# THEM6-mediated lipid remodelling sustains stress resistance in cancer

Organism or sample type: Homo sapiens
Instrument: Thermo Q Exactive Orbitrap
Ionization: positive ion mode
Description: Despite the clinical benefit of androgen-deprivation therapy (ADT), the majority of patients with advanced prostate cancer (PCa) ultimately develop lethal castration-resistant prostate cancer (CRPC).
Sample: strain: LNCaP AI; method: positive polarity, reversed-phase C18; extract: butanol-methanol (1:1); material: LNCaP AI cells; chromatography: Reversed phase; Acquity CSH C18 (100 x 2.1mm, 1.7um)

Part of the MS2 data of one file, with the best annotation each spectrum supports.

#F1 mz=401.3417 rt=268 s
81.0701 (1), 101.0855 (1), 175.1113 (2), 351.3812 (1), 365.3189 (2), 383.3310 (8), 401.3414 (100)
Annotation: Composition C27H45O2+; not identified further. Class: Steroids and steroid derivatives.
Peak formulas, by exact mass: 81.0701 C6H9+ | 175.1113 C12H15O+ | 365.3189 C27H41+ | 383.3310 C27H43O+ | 401.3414 C27H45O2+ (precursor)

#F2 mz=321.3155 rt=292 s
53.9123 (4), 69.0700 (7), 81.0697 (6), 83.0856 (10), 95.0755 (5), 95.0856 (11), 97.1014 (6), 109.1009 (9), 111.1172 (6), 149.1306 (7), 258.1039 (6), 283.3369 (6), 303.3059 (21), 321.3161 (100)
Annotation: Composition C22H41O+; not identified further.
Peak formulas, by exact mass: 69.0700 C5H9+ | 81.0697 C6H9+ | 83.0856 C6H11+ | 95.0856 C7H11+ | 97.1014 C7H13+ | 109.1009 C8H13+ | 111.1172 C8H15+ | 303.3059 C22H39+ | 321.3161 C22H41O+ (precursor)

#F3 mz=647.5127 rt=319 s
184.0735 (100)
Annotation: Fragments are those of a sphingomyelin. Mass fits SM 30:1;O2, C35H71N2O6P, as [M+H]+.
Peak formulas, by exact mass: 184.0735 C5H15NO4P+

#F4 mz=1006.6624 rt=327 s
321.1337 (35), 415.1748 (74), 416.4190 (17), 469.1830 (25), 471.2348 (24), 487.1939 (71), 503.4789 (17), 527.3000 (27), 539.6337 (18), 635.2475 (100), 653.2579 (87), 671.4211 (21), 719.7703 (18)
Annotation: Unassigned.

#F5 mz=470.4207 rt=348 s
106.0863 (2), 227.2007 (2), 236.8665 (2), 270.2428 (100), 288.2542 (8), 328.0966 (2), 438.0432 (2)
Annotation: Composition C28H56NO4+; not identified further. Class: Fatty Acyls.
Peak formulas, by exact mass: 270.2428 C16H32NO2+ | 288.2542 C16H34NO3+

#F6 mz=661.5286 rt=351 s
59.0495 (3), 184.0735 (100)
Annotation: sphingomyelin; SM 31:1;O2; C36H73N2O6P; [M+H]+.
Peak formulas, by exact mass: 184.0735 C5H15NO4P+

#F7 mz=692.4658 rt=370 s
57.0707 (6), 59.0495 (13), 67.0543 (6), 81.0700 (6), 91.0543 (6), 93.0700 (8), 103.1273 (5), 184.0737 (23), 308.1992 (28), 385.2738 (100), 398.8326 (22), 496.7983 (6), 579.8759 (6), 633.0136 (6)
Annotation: Composition C39H67NO7P+; not identified further. Class: Glycerophospholipids.
Peak formulas, by exact mass: 57.0707 C4H9+ | 59.0495 C3H7O+ | 67.0543 C5H7+ | 81.0700 C6H9+ | 91.0543 C7H7+ | 93.0700 C7H9+ | 184.0737 C5H15NO4P+ | 308.1992 C14H31NO4P+ | 385.2738 C25H37O3+

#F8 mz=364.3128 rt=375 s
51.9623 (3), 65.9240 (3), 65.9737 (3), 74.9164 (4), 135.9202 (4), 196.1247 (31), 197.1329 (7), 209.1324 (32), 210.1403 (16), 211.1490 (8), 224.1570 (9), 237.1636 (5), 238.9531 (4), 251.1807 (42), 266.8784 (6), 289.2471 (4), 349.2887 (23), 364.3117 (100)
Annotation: Unknown.

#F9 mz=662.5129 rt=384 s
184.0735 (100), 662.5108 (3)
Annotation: Ion C36H73NO7P+, likely [M+H]+ of C36H72NO7P; structure open. Class: Glycerophospholipids.
Peak formulas, by exact mass: 184.0735 C5H15NO4P+ | 662.5108 C36H73NO7P+ (precursor)

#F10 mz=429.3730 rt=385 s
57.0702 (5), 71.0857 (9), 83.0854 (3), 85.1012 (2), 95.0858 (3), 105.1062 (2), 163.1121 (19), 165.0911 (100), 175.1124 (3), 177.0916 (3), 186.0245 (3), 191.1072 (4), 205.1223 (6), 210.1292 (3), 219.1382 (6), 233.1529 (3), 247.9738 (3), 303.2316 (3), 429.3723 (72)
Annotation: Composition C29H49O2+; not identified further. Class: Prenol lipids.
Peak formulas, by exact mass: 57.0702 C4H9+ | 71.0857 C5H11+ | 163.1121 C11H15O+ | 165.0911 C10H13O2+ | 191.1072 C12H15O2+ | 205.1223 C13H17O2+ | 219.1382 C14H19O2+ | 429.3723 C29H49O2+ (precursor)

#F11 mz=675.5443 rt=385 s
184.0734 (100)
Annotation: Ion C37H76N2O6P+, likely [M+H]+ of C37H75N2O6P; structure open.
Peak formulas, by exact mass: 184.0734 C5H15NO4P+

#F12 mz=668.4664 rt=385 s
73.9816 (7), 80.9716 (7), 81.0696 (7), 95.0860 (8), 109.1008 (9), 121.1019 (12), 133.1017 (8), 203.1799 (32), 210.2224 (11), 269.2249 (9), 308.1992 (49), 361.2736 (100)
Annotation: Composition C37H67NO7P+; not identified further. Class: Glycerophospholipids.
Peak formulas, by exact mass: 81.0696 C6H9+ | 95.0860 C7H11+ | 109.1008 C8H13+ | 121.1019 C9H13+ | 133.1017 C10H13+ | 203.1799 C15H23+ | 210.2224 C14H28N+ | 308.1992 C14H31NO4P+ | 361.2736 C23H37O3+
